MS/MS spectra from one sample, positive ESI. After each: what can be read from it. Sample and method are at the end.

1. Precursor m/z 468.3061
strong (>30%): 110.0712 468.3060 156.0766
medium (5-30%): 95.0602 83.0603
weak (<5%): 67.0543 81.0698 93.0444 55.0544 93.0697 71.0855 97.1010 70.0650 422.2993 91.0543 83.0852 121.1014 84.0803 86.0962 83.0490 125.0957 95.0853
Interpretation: Ion formula probably C24H42N3O6+. Class: Carboxylic acids and derivatives. Estimated probability 0.76. tR 289 s.
Fragment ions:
- 67.0543 = C5H7+
- 81.0698 = C6H9+
- 83.0603 = C4H7N2+
- 93.0444 = C5H5N2+
- 95.0602 = C5H7N2+
- 110.0712 = C5H8N3+
- 156.0766 = C6H10N3O2+
- 468.3060 = C24H42N3O6+ precursor

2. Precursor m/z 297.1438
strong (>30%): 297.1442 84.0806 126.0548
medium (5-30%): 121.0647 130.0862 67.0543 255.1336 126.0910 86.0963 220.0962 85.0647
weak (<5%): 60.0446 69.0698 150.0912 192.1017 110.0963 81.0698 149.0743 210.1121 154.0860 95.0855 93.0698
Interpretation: Likely formula C14H20N2O5 ([M+H]+, ion C14H21N2O5+). Estimated probability 0.97. tR 291 s.
Ranked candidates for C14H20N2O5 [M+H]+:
- CC(=O)NC(CCCCn1ccc(=O)c(O)c1C)C(=O)O (in silico): 0.07
- CC(=O)NC(CCCCn1cc(O)c(=O)cc1C)C(=O)O (in silico): 0.06
- not listed: 0.87
Fragment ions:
- 60.0446 = C2H6NO+
- 67.0543 = C5H7+
- 69.0698 = C5H9+
- 81.0698 = C6H9+
- 84.0806 = C5H10N+
- 85.0647 = C5H9O+
- 86.0963 = C5H12N+
- 93.0698 = C7H9+
- 95.0855 = C7H11+
- 110.0963 = C7H12N+
- 121.0647 = C8H9O+
- 126.0548 = C6H8NO2+
- 126.0910 = C7H12NO+
- 130.0862 = C6H12NO2+
- 150.0912 = C9H12NO+
- 154.0860 = C8H12NO2+
- 192.1017 = C11H14NO2+
- 210.1121 = C11H16NO3+ loss of C3H5NO2
- 220.0962 = C12H14NO3+ loss of C2H7NO2
- 255.1336 = C12H19N2O4+ loss of C2H2O
- 297.1442 = C14H21N2O5+ precursor

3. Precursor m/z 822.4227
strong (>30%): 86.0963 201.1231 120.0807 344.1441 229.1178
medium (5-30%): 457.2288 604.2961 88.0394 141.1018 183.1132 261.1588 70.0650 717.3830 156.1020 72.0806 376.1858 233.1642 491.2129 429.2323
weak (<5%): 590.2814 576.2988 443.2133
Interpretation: Likely formula C38H59N7O13 ([M+H]+, ion C38H60N7O13+). Estimated probability 0.96. tR 291 s.
Fragment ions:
- 70.0650 = C4H8N+
- 72.0806 = C4H10N+
- 86.0963 = C5H12N+
- 88.0394 = C3H6NO2+
- 120.0807 = C8H10N+
- 141.1018 = C7H13N2O+
- 156.1020 = C8H14NO2+
- 183.1132 = C9H15N2O2+
- 201.1231 = C9H17N2O3+
- 229.1178 = C10H17N2O4+
- 233.1642 = C14H21N2O+
- 261.1588 = C15H21N2O2+
- 717.3830 = C35H53N6O10+

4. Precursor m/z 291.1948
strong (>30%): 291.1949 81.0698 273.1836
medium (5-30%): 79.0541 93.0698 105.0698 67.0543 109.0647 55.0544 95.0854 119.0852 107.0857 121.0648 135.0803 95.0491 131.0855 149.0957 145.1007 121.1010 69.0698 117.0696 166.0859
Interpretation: The ion is C18H27O3+. Estimated probability 1.00. tR 291 s.
Fragment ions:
- 55.0544 = C4H7+
- 67.0543 = C5H7+
- 69.0698 = C5H9+
- 79.0541 = C6H7+
- 81.0698 = C6H9+
- 93.0698 = C7H9+
- 95.0491 = C6H7O+
- 95.0854 = C7H11+
- 105.0698 = C8H9+
- 107.0857 = C8H11+
- 109.0647 = C7H9O+
- 117.0696 = C9H9+
- 119.0852 = C9H11+
- 121.0648 = C8H9O+
- 121.1010 = C9H13+
- 131.0855 = C10H11+
- 135.0803 = C9H11O+
- 145.1007 = C11H13+
- 149.0957 = C10H13O+
- 273.1836 = C18H25O2+ loss of H2O
- 291.1949 = C18H27O3+ precursor

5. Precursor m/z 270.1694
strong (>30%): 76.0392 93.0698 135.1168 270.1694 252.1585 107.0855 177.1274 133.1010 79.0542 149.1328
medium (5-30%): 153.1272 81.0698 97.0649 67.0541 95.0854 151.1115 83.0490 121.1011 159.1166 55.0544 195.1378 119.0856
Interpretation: Likely formula C14H23NO4 ([M+H]+, ion C14H24NO4+). Estimated probability 0.71. tR 292 s.
Ranked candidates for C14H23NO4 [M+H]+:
- CCCCCC1C(=O)CCC1CC(=O)NCC(=O)O (in silico): 0.12
- not listed: 0.88
Fragment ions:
- 55.0544 = C4H7+
- 67.0541 = C5H7+
- 76.0392 = C2H6NO2+
- 79.0542 = C6H7+
- 81.0698 = C6H9+
- 83.0490 = C5H7O+
- 93.0698 = C7H9+
- 95.0854 = C7H11+
- 97.0649 = C6H9O+
- 107.0855 = C8H11+
- 119.0856 = C9H11+
- 121.1011 = C9H13+
- 133.1010 = C10H13+
- 135.1168 = C10H15+
- 149.1328 = C11H17+
- 151.1115 = C10H15O+
- 153.1272 = C10H17O+
- 159.1166 = C12H15+
- 177.1274 = C12H17O+ loss of C2H7NO3
- 195.1378 = C12H19O2+ loss of C2H5NO2
- 252.1585 = C14H22NO3+ loss of H2O
- 270.1694 = C14H24NO4+ precursor

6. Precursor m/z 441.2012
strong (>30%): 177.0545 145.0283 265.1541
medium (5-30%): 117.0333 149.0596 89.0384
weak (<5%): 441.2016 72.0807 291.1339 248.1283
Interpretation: Formula C24H28N2O6, ion [M+H]+. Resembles Diferuloyl putrescine (COc1cc(C=CC(=O)NCCCCNC(=O)C=Cc2ccc(O)c(OC)c2)ccc1O) but not peak for peak; possibly an isomer. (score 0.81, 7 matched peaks). tR 292 s.
Fragment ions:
- 117.0333 = C8H5O+
- 145.0283 = C9H5O2+
- 149.0596 = C9H9O2+
- 177.0545 = C10H9O3+
- 248.1283 = C14H18NO3+
- 265.1541 = C14H21N2O3+
- 291.1339 = C15H19N2O4+
- 441.2016 = C24H29N2O6+ precursor

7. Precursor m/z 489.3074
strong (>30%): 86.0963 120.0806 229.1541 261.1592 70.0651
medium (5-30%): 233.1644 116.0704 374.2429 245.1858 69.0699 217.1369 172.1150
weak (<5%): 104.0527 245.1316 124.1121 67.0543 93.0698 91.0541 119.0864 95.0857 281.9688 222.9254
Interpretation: Likely formula C26H40N4O5 ([M+H]+, ion C26H41N4O5+). Estimated probability 0.98. tR 293 s.
Ranked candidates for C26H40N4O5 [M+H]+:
- CCC(C)C(N)C(=O)NC(Cc1ccccc1)C(=O)NC(C(=O)N1CCCC1C(=O)O)C(C)CC (in silico): 0.09
- CCC(C)C(N)C(=O)NC(Cc1ccccc1)C(=O)NC(CC(C)C)C(=O)N1CCCC1C(=O)O (in silico): 0.03
- CCC(C)C(NC(=O)C(Cc1ccccc1)NC(=O)C(N)CC(C)C)C(=O)N1CCCC1C(=O)O (in silico): 0.03
- not listed: 0.85
Fragment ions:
- 69.0699 = C5H9+
- 70.0651 = C4H8N+
- 86.0963 = C5H12N+
- 116.0704 = C5H10NO2+
- 120.0806 = C8H10N+
- 229.1541 = C11H21N2O3+
- 233.1644 = C14H21N2O+
- 245.1316 = C19H17+
- 245.1858 = C12H25N2O3+
- 261.1592 = C15H21N2O2+
- 374.2429 = C21H32N3O3+

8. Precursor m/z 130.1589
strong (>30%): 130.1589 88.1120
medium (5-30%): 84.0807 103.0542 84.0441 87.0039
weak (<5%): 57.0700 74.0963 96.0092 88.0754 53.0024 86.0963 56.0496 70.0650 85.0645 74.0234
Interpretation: The ion is C8H20N+. Estimated probability 0.98. tR 294 s.
Fragment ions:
- 57.0700 = C4H9+ loss of C4H11N
- 74.0963 = C4H12N+ loss of C4H8
- 86.0963 = C5H12N+ loss of C3H8
- 88.1120 = C5H14N+ loss of C3H6
- 130.1589 = C8H20N+ precursor

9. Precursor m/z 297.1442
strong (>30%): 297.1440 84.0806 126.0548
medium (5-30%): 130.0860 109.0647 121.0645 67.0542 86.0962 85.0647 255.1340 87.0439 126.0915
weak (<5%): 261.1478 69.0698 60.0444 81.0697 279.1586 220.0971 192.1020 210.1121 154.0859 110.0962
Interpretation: Likely formula C14H20N2O5 ([M+H]+, ion C14H21N2O5+). Class: Carboxylic acids and derivatives. Estimated probability 0.93. tR 295 s.
Ranked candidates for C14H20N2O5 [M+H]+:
- CC(=O)NC(CCCCn1ccc(=O)c(O)c1C)C(=O)O (in silico): 0.07
- CC(=O)NC(CCCCn1cc(O)c(=O)cc1C)C(=O)O (in silico): 0.06
- not listed: 0.87
Fragment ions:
- 60.0444 = C2H6NO+
- 67.0542 = C5H7+
- 69.0698 = C5H9+
- 81.0697 = C6H9+
- 84.0806 = C5H10N+
- 85.0647 = C5H9O+
- 86.0962 = C5H12N+
- 87.0439 = C4H7O2+
- 109.0647 = C7H9O+
- 110.0962 = C7H12N+
- 121.0645 = C8H9O+
- 126.0548 = C6H8NO2+
- 126.0915 = C7H12NO+
- 130.0860 = C6H12NO2+
- 154.0859 = C8H12NO2+
- 192.1020 = C11H14NO2+
- 210.1121 = C11H16NO3+ loss of C3H5NO2
- 220.0971 = C12H14NO3+ loss of C2H7NO2
- 255.1340 = C12H19N2O4+ loss of C2H2O
- 297.1440 = C14H21N2O5+ precursor

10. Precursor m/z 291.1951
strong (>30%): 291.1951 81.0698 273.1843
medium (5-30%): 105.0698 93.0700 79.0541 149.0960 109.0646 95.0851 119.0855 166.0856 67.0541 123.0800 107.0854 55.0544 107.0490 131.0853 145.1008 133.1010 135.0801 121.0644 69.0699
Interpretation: The ion is C18H27O3+. Estimated probability 1.00. tR 295 s.
Fragment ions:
- 55.0544 = C4H7+
- 67.0541 = C5H7+
- 69.0699 = C5H9+
- 79.0541 = C6H7+
- 81.0698 = C6H9+
- 93.0700 = C7H9+
- 95.0851 = C7H11+
- 105.0698 = C8H9+
- 107.0490 = C7H7O+
- 107.0854 = C8H11+
- 109.0646 = C7H9O+
- 119.0855 = C9H11+
- 121.0644 = C8H9O+
- 123.0800 = C8H11O+
- 131.0853 = C10H11+
- 133.1010 = C10H13+
- 135.0801 = C9H11O+
- 145.1008 = C11H13+
- 149.0960 = C10H13O+
- 273.1843 = C18H25O2+ loss of H2O
- 291.1951 = C18H27O3+ precursor

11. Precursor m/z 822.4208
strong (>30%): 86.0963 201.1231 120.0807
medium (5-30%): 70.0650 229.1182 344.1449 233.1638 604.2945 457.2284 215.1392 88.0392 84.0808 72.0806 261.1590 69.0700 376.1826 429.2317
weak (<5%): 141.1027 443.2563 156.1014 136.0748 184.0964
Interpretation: Likely formula C38H59N7O13 ([M+H]+, ion C38H60N7O13+). Class: Polypeptides. Estimated probability 0.94. tR 295 s.
Fragment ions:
- 69.0700 = C5H9+
- 70.0650 = C4H8N+
- 72.0806 = C4H10N+
- 84.0808 = C5H10N+
- 86.0963 = C5H12N+
- 88.0392 = C3H6NO2+
- 120.0807 = C8H10N+
- 136.0748 = C8H10NO+
- 141.1027 = C7H13N2O+
- 156.1014 = C8H14NO2+
- 184.0964 = C9H14NO3+
- 201.1231 = C9H17N2O3+
- 215.1392 = C10H19N2O3+
- 229.1182 = C10H17N2O4+
- 233.1638 = C14H21N2O+
- 261.1590 = C15H21N2O2+
- 376.1826 = C14H26N5O7+

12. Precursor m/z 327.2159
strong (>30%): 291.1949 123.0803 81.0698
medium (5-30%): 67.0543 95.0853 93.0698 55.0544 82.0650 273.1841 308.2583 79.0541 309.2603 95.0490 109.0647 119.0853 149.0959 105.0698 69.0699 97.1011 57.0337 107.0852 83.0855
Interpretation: The ion is C18H31O5+. Estimated probability 1.00. tR 296 s.
Fragment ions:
- 55.0544 = C4H7+
- 57.0337 = C3H5O+
- 67.0543 = C5H7+
- 69.0699 = C5H9+
- 79.0541 = C6H7+
- 81.0698 = C6H9+
- 83.0855 = C6H11+
- 93.0698 = C7H9+
- 95.0490 = C6H7O+
- 95.0853 = C7H11+
- 97.1011 = C7H13+
- 105.0698 = C8H9+
- 107.0852 = C8H11+
- 109.0647 = C7H9O+
- 119.0853 = C9H11+
- 123.0803 = C8H11O+
- 149.0959 = C10H13O+
- 273.1841 = C18H25O2+ loss of 3 H2O
- 291.1949 = C18H27O3+ loss of 2 H2O

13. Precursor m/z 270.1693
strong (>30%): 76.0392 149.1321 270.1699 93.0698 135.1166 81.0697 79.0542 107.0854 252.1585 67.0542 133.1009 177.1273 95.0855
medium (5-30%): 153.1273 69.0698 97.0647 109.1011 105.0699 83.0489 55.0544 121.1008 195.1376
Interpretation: Likely formula C14H23NO4 ([M+H]+, ion C14H24NO4+). Class: Carboxylic acids and derivatives. Estimated probability 0.70. tR 296 s.
Ranked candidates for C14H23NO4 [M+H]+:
- CCCCCC1C(=O)CCC1CC(=O)NCC(=O)O (in silico): 0.12
- not listed: 0.88
Fragment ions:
- 55.0544 = C4H7+
- 67.0542 = C5H7+
- 69.0698 = C5H9+
- 76.0392 = C2H6NO2+
- 79.0542 = C6H7+
- 81.0697 = C6H9+
- 83.0489 = C5H7O+
- 93.0698 = C7H9+
- 95.0855 = C7H11+
- 97.0647 = C6H9O+
- 105.0699 = C8H9+
- 107.0854 = C8H11+
- 109.1011 = C8H13+
- 121.1008 = C9H13+
- 133.1009 = C10H13+
- 135.1166 = C10H15+
- 149.1321 = C11H17+
- 153.1273 = C10H17O+
- 177.1273 = C12H17O+ loss of C2H7NO3
- 195.1376 = C12H19O2+ loss of C2H5NO2
- 252.1585 = C14H22NO3+ loss of H2O
- 270.1699 = C14H24NO4+ precursor

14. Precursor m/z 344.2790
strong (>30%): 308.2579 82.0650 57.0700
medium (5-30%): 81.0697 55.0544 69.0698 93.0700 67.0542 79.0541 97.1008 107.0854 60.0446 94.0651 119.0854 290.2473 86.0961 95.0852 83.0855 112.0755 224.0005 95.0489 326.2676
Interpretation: The ion is C19H38NO4+. Estimated probability 0.99. tR 296 s.
Fragment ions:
- 55.0544 = C4H7+
- 57.0700 = C4H9+
- 60.0446 = C2H6NO+
- 67.0542 = C5H7+
- 69.0698 = C5H9+
- 79.0541 = C6H7+
- 81.0697 = C6H9+
- 82.0650 = C5H8N+
- 83.0855 = C6H11+
- 86.0961 = C5H12N+
- 93.0700 = C7H9+
- 94.0651 = C6H8N+
- 95.0489 = C6H7O+
- 95.0852 = C7H11+
- 97.1008 = C7H13+
- 107.0854 = C8H11+
- 112.0755 = C6H10NO+
- 119.0854 = C9H11+
- 290.2473 = C19H32NO+ loss of 3 H2O
- 308.2579 = C19H34NO2+ loss of 2 H2O
- 326.2676 = C19H36NO3+ loss of H2O

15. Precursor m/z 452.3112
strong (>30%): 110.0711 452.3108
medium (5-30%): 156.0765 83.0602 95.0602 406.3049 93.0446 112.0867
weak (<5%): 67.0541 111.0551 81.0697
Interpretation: Likely formula C24H41N3O5 ([M+H]+, ion C24H42N3O5+). Estimated probability 0.93. tR 296 s.
Ranked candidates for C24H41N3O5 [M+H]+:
- O=C(O)CCCCCCCCCCCCCCCCC(=O)NC(Cc1cnc[nH]1)C(=O)O (in silico): 0.09
- O=C(CCCCCCCC1OC1CCCCCCCCO)NC(Cc1cnc[nH]1)C(=O)O (in silico): 0.05
- not listed: 0.86
Fragment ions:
- 83.0602 = C4H7N2+
- 93.0446 = C5H5N2+
- 95.0602 = C5H7N2+
- 110.0711 = C5H8N3+
- 112.0867 = C5H10N3+
- 156.0765 = C6H10N3O2+
- 406.3049 = C23H40N3O3+ loss of CH2O2
- 452.3108 = C24H42N3O5+ precursor

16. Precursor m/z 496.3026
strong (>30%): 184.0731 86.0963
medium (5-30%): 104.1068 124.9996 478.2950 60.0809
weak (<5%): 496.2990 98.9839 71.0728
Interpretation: Lipid PC 15:0 (C23H46NO8P, [M+H]+); chains and positions are not fixed. Estimated probability 0.95. tR 297 s.
Fragment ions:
- 60.0809 = C3H10N+
- 86.0963 = C5H12N+
- 104.1068 = C5H14NO+
- 124.9996 = C2H6O4P+
- 184.0731 = C5H15NO4P+
- 496.2990 = C23H47NO8P+ precursor

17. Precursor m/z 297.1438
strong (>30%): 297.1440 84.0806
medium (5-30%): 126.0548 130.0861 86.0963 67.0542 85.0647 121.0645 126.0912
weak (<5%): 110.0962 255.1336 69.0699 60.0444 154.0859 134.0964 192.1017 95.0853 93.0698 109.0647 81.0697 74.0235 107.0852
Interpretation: Likely formula C14H20N2O5 ([M+H]+, ion C14H21N2O5+). Estimated probability 0.94. tR 298 s.
Ranked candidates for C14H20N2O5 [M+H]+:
- CC(=O)NC(CCCCn1cc(O)c(=O)cc1C)C(=O)O (in silico): 0.10
- CC(=O)NC(CCCCn1ccc(=O)c(O)c1C)C(=O)O (in silico): 0.07
- not listed: 0.83
Fragment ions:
- 60.0444 = C2H6NO+
- 67.0542 = C5H7+
- 69.0699 = C5H9+
- 84.0806 = C5H10N+
- 85.0647 = C5H9O+
- 86.0963 = C5H12N+
- 95.0853 = C7H11+
- 110.0962 = C7H12N+
- 121.0645 = C8H9O+
- 126.0548 = C6H8NO2+
- 126.0912 = C7H12NO+
- 130.0861 = C6H12NO2+
- 134.0964 = C9H12N+
- 154.0859 = C8H12NO2+
- 192.1017 = C11H14NO2+
- 255.1336 = C12H19N2O4+ loss of C2H2O
- 297.1440 = C14H21N2O5+ precursor

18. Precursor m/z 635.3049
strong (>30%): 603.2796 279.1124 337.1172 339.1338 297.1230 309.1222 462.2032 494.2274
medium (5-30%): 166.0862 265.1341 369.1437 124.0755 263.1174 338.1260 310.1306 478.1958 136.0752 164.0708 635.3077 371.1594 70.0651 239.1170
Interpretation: Likely formula C34H42N4O8 ([M+H]+, ion C34H43N4O8+). Estimated probability 0.94. tR 299 s.
Ranked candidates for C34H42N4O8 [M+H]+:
- CCC1=C(C)C(=O)NC1Cc1[nH]c2c(c1C)C(=O)C(C(=O)OC)C2c1[nH]c(CC2NC(=O)C(CCO)=C2C)c(C)c1CCC(=O)O (in silico): 0.07
- C=CC1=C(C)C(Cc2[nH]c(C3c4[nH]c(CC5NC(=O)C(C)C5CCO)c(C)c4C(=O)C3C(=O)OC)c(CCC(=O)O)c2C)NC1=O (in silico): 0.03
- not listed: 0.90
Fragment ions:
- 70.0651 = C4H8N+
- 124.0755 = C7H10NO+
- 136.0752 = C8H10NO+
- 164.0708 = C9H10NO2+
- 166.0862 = C9H12NO2+
- 239.1170 = C15H15N2O+
- 263.1174 = C17H15N2O+
- 265.1341 = C17H17N2O+
- 279.1124 = C17H15N2O2+
- 297.1230 = C17H17N2O3+
- 309.1222 = C18H17N2O3+
- 310.1306 = C18H18N2O3+•
- 337.1172 = C19H17N2O4+
- 338.1260 = C19H18N2O4+•
- 339.1338 = C19H19N2O4+
- 369.1437 = C20H21N2O5+
- 371.1594 = C20H23N2O5+
- 478.1958 = C26H28N3O6+
- 494.2274 = C27H32N3O6+
- 603.2796 = C33H39N4O7+ loss of CH4O
- 635.3077 = C34H43N4O8+ precursor

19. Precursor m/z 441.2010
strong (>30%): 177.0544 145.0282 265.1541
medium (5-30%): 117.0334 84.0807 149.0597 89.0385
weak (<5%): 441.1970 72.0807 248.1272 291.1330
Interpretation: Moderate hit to Diferuloyl putrescine, COc1cc(C=CC(=O)NCCCCNC(=O)C=Cc2ccc(O)c(OC)c2)ccc1O; C24H28N2O6 as [M+H]+. The formula is firmer than the structure. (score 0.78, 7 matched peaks). tR 300 s.
Fragment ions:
- 117.0334 = C8H5O+
- 145.0282 = C9H5O2+
- 149.0597 = C9H9O2+
- 177.0544 = C10H9O3+
- 248.1272 = C14H18NO3+
- 265.1541 = C14H21N2O3+
- 441.1970 = C24H29N2O6+ precursor

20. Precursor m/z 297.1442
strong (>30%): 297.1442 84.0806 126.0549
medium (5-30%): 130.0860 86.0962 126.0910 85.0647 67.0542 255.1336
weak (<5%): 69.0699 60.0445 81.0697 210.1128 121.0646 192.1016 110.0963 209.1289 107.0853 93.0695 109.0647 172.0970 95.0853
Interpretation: Likely formula C14H20N2O5 ([M+H]+, ion C14H21N2O5+). Class: Carboxylic acids and derivatives. Estimated probability 0.94. tR 302 s.
Ranked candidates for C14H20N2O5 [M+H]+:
- CC(=O)NC(CCCCn1cc(O)c(=O)cc1C)C(=O)O (in silico): 0.10
- CC(=O)NC(CCCCn1ccc(=O)c(O)c1C)C(=O)O (in silico): 0.07
- not listed: 0.83
Fragment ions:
- 60.0445 = C2H6NO+
- 67.0542 = C5H7+
- 69.0699 = C5H9+
- 81.0697 = C6H9+
- 84.0806 = C5H10N+
- 85.0647 = C5H9O+
- 86.0962 = C5H12N+
- 93.0695 = C7H9+
- 107.0853 = C8H11+
- 109.0647 = C7H9O+
- 110.0963 = C7H12N+
- 121.0646 = C8H9O+
- 126.0549 = C6H8NO2+
- 126.0910 = C7H12NO+
- 130.0860 = C6H12NO2+
- 192.1016 = C11H14NO2+
- 209.1289 = C11H17N2O2+ loss of C3H4O3
- 210.1128 = C11H16NO3+ loss of C3H5NO2
- 255.1336 = C12H19N2O4+ loss of C2H2O
- 297.1442 = C14H21N2O5+ precursor

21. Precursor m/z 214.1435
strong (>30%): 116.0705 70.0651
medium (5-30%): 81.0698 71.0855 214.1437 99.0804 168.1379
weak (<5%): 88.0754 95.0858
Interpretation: Likely formula C11H19NO3 ([M+H]+, ion C11H20NO3+). Estimated probability 0.98. tR 302 s.
Ranked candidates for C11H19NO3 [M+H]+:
- 1-(4-methylpentanoyl)pyrrolidine-2-carboxylic acid, CC(C)CCC(=O)N1CCCC1C(=O)O (in silico): 0.11
- 1-hexanoylpyrrolidine-2-carboxylic acid, CCCCCC(=O)N1CCCC1C(=O)O: 0.08
- not listed: 0.81
Fragment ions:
- 70.0651 = C4H8N+
- 71.0855 = C5H11+
- 81.0698 = C6H9+
- 99.0804 = C6H11O+
- 116.0705 = C5H10NO2+ loss of C6H10O
- 168.1379 = C10H18NO+ loss of CH2O2
- 214.1437 = C11H20NO3+ precursor

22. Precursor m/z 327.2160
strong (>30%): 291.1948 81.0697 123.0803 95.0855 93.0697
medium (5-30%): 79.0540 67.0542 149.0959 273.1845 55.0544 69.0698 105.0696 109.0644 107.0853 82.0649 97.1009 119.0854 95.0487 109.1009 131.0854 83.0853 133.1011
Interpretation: The ion is C18H31O5+. Estimated probability 1.00. tR 302 s.
Fragment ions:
- 55.0544 = C4H7+
- 67.0542 = C5H7+
- 69.0698 = C5H9+
- 79.0540 = C6H7+
- 81.0697 = C6H9+
- 83.0853 = C6H11+
- 93.0697 = C7H9+
- 95.0487 = C6H7O+
- 95.0855 = C7H11+
- 97.1009 = C7H13+
- 105.0696 = C8H9+
- 107.0853 = C8H11+
- 109.0644 = C7H9O+
- 109.1009 = C8H13+
- 119.0854 = C9H11+
- 123.0803 = C8H11O+
- 131.0854 = C10H11+
- 133.1011 = C10H13+
- 149.0959 = C10H13O+
- 273.1845 = C18H25O2+ loss of 3 H2O
- 291.1948 = C18H27O3+ loss of 2 H2O

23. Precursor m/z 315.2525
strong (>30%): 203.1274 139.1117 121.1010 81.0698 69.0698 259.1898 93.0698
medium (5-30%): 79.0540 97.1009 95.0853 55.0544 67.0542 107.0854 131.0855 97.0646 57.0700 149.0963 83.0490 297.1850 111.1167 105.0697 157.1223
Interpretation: Neutral formula C18H34O4 ([M+H]+); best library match Dibutyl sebacate, SMILES CCCCOC(=O)CCCCCCCCC(=O)OCCCC. tR 303 s.
Fragment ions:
- 55.0544 = C4H7+
- 57.0700 = C4H9+ (piece *CCCC)
- 67.0542 = C5H7+
- 69.0698 = C5H9+
- 79.0540 = C6H7+
- 81.0698 = C6H9+
- 83.0490 = C5H7O+
- 93.0698 = C7H9+
- 95.0853 = C7H11+
- 97.0646 = C6H9O+
- 97.1009 = C7H13+
- 105.0697 = C8H9+
- 107.0854 = C8H11+
- 111.1167 = C8H15+
- 121.1010 = C9H13+
- 131.0855 = C10H11+
- 139.1117 = C9H15O+
- 149.0963 = C10H13O+
- 157.1223 = C9H17O2+ (piece *CCCCC(=O)OCCCC)
- 203.1274 = C10H19O4+
- 259.1898 = C14H27O4+ (piece *OC(=O)CCCCCCCCC(=O)OCCCC)

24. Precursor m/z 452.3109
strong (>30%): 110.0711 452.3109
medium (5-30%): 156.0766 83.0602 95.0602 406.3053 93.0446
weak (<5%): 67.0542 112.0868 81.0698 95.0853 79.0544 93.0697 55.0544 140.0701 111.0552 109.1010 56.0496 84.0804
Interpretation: Likely formula C24H41N3O5 ([M+H]+, ion C24H42N3O5+). Estimated probability 0.93. tR 303 s.
Ranked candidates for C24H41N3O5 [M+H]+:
- O=C(O)CCCCCCCCCCCCCCCCC(=O)NC(Cc1cnc[nH]1)C(=O)O (in silico): 0.09
- O=C(CCCCCCCC1OC1CCCCCCCCO)NC(Cc1cnc[nH]1)C(=O)O (in silico): 0.05
- not listed: 0.86
Fragment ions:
- 67.0542 = C5H7+
- 83.0602 = C4H7N2+
- 93.0446 = C5H5N2+
- 95.0602 = C5H7N2+
- 110.0711 = C5H8N3+
- 112.0868 = C5H10N3+
- 156.0766 = C6H10N3O2+
- 406.3053 = C23H40N3O3+ loss of CH2O2
- 452.3109 = C24H42N3O5+ precursor

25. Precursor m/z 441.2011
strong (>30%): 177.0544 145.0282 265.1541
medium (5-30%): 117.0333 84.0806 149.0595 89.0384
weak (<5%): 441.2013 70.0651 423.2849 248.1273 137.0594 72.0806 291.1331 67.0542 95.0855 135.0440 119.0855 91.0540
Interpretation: [M+H]+ of C24H28N2O6. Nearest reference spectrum Diferuloyl putrescine, c1cc(C=CC(=O)NCCCCNC(=O)C=Cc2ccc(O)c(OC)c2)cc(OC)c1O; the fit is partial, so an isomer is as likely. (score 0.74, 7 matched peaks). tR 303 s.
Fragment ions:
- 117.0333 = C8H5O+
- 145.0282 = C9H5O2+
- 149.0595 = C9H9O2+
- 177.0544 = C10H9O3+
- 248.1273 = C14H18NO3+
- 265.1541 = C14H21N2O3+
- 291.1331 = C15H19N2O4+
- 441.2013 = C24H29N2O6+ precursor

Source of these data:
Sample origin: Mus musculus
Instrument: Q Exactive
Sample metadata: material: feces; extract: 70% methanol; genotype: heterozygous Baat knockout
Study: BAAT knockout mouse metabolome
Repository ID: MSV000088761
